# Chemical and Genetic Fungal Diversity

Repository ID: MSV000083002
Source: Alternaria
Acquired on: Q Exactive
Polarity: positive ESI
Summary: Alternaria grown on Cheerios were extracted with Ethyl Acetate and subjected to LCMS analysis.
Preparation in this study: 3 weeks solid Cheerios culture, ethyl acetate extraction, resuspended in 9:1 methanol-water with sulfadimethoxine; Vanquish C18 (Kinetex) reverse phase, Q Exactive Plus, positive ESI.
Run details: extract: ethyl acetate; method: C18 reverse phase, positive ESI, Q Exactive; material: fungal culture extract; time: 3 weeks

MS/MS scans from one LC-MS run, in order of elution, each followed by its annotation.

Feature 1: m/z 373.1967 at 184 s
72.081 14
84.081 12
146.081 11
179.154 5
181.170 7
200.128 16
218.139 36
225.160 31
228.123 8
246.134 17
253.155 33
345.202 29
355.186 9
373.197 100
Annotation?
C17H29N2O7+; most likely C17H28N2O7 as [M+H]+. No structure assigned. Estimated probability 0.85.
Peak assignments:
  m/z 72.081 C4H10N+
  m/z 84.081 C5H10N+
  m/z 146.081 C6H12NO3+
  m/z 179.154 C11H19N2+
  m/z 181.170 C11H21N2+
  m/z 200.128 C10H18NO3+
  m/z 218.139 C10H20NO4+
  m/z 225.160 C12H21N2O2+
  m/z 228.123 C11H18NO4+
  m/z 246.134 C11H20NO5+
  m/z 253.155 C13H21N2O3+
  m/z 345.202 C16H29N2O6+
  m/z 355.186 C17H27N2O6+
  m/z 373.197 C17H29N2O7+ (precursor)

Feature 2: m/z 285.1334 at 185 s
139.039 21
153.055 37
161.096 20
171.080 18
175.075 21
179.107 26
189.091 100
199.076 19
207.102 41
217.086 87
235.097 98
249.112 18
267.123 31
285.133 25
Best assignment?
Composition C14H21O6+; not identified further. Estimated probability 1.00.
Peak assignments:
  m/z 139.039 C7H7O3+
  m/z 153.055 C8H9O3+
  m/z 161.096 C11H13O+
  m/z 171.080 C12H11O+
  m/z 175.075 C11H11O2+
  m/z 179.107 C11H15O2+
  m/z 189.091 C12H13O2+
  m/z 199.076 C13H11O2+
  m/z 207.102 C12H15O3+
  m/z 217.086 C13H13O3+
  m/z 235.097 C13H15O4+
  m/z 249.112 C14H17O4+
  m/z 267.123 C14H19O5+
  m/z 285.133 C14H21O6+ (precursor)

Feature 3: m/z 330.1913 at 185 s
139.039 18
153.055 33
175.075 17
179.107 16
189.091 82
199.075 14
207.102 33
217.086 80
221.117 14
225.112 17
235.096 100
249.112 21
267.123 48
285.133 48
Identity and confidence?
C16H28NO6+; most likely C16H24O6 as [M+NH4]+. No structure assigned. Estimated probability 0.94.
Peak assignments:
  m/z 139.039 C7H7O3+
  m/z 153.055 C8H9O3+
  m/z 175.075 C11H11O2+
  m/z 179.107 C11H15O2+
  m/z 199.075 C13H11O2+
  m/z 217.086 C13H13O3+
  m/z 221.117 C13H17O3+
  m/z 225.112 C12H17O4+
  m/z 235.096 C13H15O4+
  m/z 249.112 C14H17O4+
  m/z 267.123 C14H19O5+
  m/z 285.133 C14H21O6+

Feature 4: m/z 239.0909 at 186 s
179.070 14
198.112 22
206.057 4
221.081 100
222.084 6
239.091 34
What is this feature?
C12H15O5+; most likely C12H14O5 as [M+H]+. No structure assigned. Estimated probability 0.99.
Peak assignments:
  m/z 179.070 C10H11O3+
  m/z 221.081 C12H13O4+
  m/z 239.091 C12H15O5+ (precursor)

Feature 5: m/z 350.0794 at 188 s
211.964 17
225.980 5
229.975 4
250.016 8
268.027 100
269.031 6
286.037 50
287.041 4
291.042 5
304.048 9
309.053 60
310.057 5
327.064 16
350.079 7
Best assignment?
Unassigned.

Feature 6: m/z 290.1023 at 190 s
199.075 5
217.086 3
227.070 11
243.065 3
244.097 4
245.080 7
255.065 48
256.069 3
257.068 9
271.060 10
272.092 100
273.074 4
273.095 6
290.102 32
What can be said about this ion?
Composition C15H16NO5+; not identified further. Estimated probability 1.00.
Peak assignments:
  m/z 199.075 C13H11O2+
  m/z 227.070 C14H11O3+
  m/z 244.097 C14H14NO3+
  m/z 245.080 C14H13O4+
  m/z 255.065 C15H11O4+
  m/z 272.092 C15H14NO4+
  m/z 290.102 C15H16NO5+ (precursor)

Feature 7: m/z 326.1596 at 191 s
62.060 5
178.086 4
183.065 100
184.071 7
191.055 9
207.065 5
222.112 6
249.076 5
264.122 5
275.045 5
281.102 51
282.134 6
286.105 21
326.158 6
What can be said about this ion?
C16H24NO6+; most likely C16H20O6 as [M+NH4]+. No structure assigned. Estimated probability 0.82.
Peak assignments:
  m/z 178.086 C10H12NO2+
  m/z 183.065 C9H11O4+
  m/z 191.055 C7H11O6+
  m/z 207.065 C11H11O4+
  m/z 222.112 C12H16NO3+
  m/z 249.076 C13H13O5+
  m/z 264.122 C14H18NO4+
  m/z 281.102 C14H17O6+
  m/z 282.134 C14H20NO5+
  m/z 326.158 C16H24NO6+ (precursor)

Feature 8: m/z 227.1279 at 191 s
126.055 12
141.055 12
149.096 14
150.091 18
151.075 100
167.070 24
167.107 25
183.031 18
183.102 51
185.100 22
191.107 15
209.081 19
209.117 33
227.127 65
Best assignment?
C12H19O4+; most likely C12H18O4 as [M+H]+. No structure assigned. Estimated probability 0.94.
Peak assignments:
  m/z 141.055 C7H9O3+
  m/z 149.096 C10H13O+
  m/z 151.075 C9H11O2+
  m/z 167.070 C9H11O3+
  m/z 167.107 C10H15O2+
  m/z 183.102 C10H15O3+
  m/z 191.107 C12H15O2+
  m/z 209.117 C12H17O3+
  m/z 227.127 C12H19O4+ (precursor)

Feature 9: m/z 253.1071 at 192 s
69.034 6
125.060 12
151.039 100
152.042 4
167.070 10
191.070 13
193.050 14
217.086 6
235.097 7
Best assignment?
C13H17O5+; most likely C13H16O5 as [M+H]+. No structure assigned. Likely class: Organooxygen compounds. Estimated probability 1.00.
Peak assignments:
  m/z 69.034 C4H5O+
  m/z 125.060 C7H9O2+
  m/z 151.039 C8H7O3+
  m/z 167.070 C9H11O3+
  m/z 191.070 C11H11O3+
  m/z 193.050 C10H9O4+
  m/z 217.086 C13H13O3+
  m/z 235.097 C13H15O4+

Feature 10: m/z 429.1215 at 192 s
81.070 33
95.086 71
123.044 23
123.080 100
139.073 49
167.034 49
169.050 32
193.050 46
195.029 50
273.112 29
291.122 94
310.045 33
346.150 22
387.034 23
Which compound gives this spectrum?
C19H25O9S+; most likely C19H24O9S as [M+H]+. No structure assigned. Likely class: Macrolides and analogues. Estimated probability 0.94.
Peak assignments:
  m/z 81.070 C6H9+
  m/z 95.086 C7H11+
  m/z 123.044 C7H7O2+
  m/z 123.080 C8H11O+
  m/z 167.034 C8H7O4+
  m/z 169.050 C8H9O4+
  m/z 193.050 C10H9O4+
  m/z 195.029 C9H7O5+
  m/z 273.112 C16H17O4+
  m/z 291.122 C16H19O5+

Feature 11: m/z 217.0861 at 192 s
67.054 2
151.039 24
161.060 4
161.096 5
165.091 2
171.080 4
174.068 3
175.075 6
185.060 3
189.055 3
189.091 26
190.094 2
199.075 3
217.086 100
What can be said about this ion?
Composition C13H13O3+; not identified further. Estimated probability 1.00.
Peak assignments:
  m/z 67.054 C5H7+
  m/z 151.039 C8H7O3+
  m/z 161.060 C10H9O2+
  m/z 161.096 C11H13O+
  m/z 171.080 C12H11O+
  m/z 174.068 C11H10O2+•
  m/z 175.075 C11H11O2+
  m/z 185.060 C12H9O2+
  m/z 189.055 C11H9O3+
  m/z 189.091 C12H13O2+
  m/z 199.075 C13H11O2+
  m/z 217.086 C13H13O3+ (precursor)

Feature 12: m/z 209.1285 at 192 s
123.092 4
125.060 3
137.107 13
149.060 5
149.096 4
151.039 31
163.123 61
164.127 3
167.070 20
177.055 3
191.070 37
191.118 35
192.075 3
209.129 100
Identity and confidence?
Composition C11H17N2O2+; not identified further. Estimated probability 0.98.
Peak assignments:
  m/z 123.092 C7H11N2+
  m/z 125.060 C7H9O2+
  m/z 137.107 C8H13N2+
  m/z 149.060 C9H9O2+
  m/z 149.096 C10H13O+
  m/z 163.123 C10H15N2+
  m/z 191.118 C11H15N2O+
  m/z 209.129 C11H17N2O2+ (precursor)
